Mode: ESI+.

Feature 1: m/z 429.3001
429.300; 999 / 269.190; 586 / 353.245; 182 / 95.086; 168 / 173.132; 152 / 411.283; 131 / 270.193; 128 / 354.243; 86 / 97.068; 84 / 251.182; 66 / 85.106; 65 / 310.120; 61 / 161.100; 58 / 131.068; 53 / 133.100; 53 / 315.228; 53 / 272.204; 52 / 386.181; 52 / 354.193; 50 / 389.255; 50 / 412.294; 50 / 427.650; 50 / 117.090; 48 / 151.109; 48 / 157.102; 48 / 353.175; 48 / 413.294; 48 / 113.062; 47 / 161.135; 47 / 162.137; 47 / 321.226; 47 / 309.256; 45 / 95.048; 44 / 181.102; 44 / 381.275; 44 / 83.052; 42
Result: The ion is C27H41O4+. (p = 0.98). It comes off at 366 s.
Peaks:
  429.300 C27H41O4+ precursor
  353.245 C24H33O2+ loss of C3H8O2
  309.256 C23H33+
  269.190 C19H25O+
  181.102 C14H13+
  173.132 C13H17+
  133.100 C10H13+
  117.090 C6H13O2+
  95.086 C7H11+
  95.048 C6H7O+

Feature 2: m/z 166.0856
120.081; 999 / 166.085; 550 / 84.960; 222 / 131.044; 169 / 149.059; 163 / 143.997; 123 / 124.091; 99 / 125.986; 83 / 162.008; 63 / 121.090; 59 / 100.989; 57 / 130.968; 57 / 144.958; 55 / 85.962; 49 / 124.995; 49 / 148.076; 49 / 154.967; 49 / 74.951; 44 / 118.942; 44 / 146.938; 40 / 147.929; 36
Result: Likely formula C9H11NO2 ([M+H]+, ion C9H12NO2+). (p = 0.92). It comes off at 57 s.
Peaks:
  166.085 C9H12NO2+ precursor
  149.059 C9H9O2+ loss of NH3
  148.076 C9H10NO+ loss of H2O
  120.081 C8H10N+ loss of CH2O2
Candidates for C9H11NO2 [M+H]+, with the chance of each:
  Phenylalanine, NC(Cc1ccccc1)C(=O)O: 22%
  none of these: 78%

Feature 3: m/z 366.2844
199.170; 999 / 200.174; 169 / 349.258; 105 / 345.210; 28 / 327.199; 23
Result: Likely formula C18H36O6 ([M+NH4]+, ion C18H40NO6+). Class: Fatty Acyls. (p = 0.99). It comes off at 339 s.
Peaks:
  349.258 C18H37O6+ loss of NH3
  199.170 C12H23O2+
Candidates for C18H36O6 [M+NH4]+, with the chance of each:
  2-[2-[2-(2-hydroxyethoxy)ethoxy]ethoxy]ethyl decanoate, CCCCCCCCCC(=O)OCCOCCOCCOCCO: 43%
  none of these: 57%

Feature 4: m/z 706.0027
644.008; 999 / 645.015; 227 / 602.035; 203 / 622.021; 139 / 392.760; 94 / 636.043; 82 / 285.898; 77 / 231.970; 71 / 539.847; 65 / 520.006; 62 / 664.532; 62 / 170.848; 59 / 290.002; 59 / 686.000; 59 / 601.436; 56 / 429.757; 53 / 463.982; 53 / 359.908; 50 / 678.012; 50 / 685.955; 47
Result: Ion C20H23ClFKNO21+; neutral C20H23ClFNO21, RDBE 9; structure open. It comes off at 85 s.
Peaks:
  686.000 C20H22ClKNO21+ loss of HF
  678.012 C19H23ClFKNO20+ loss of CO
  644.008 C19H21ClFKNO18+ loss of CH2O3
  463.982 C10H16ClKNO15+
  285.898 C3H2ClKNO10+

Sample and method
Species: Homo sapiens
Mass spectrometer: maXis impact HD
Run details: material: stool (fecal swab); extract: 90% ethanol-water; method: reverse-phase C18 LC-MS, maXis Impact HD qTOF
Study: American Gut Phase 1 - Metabolomics
MassIVE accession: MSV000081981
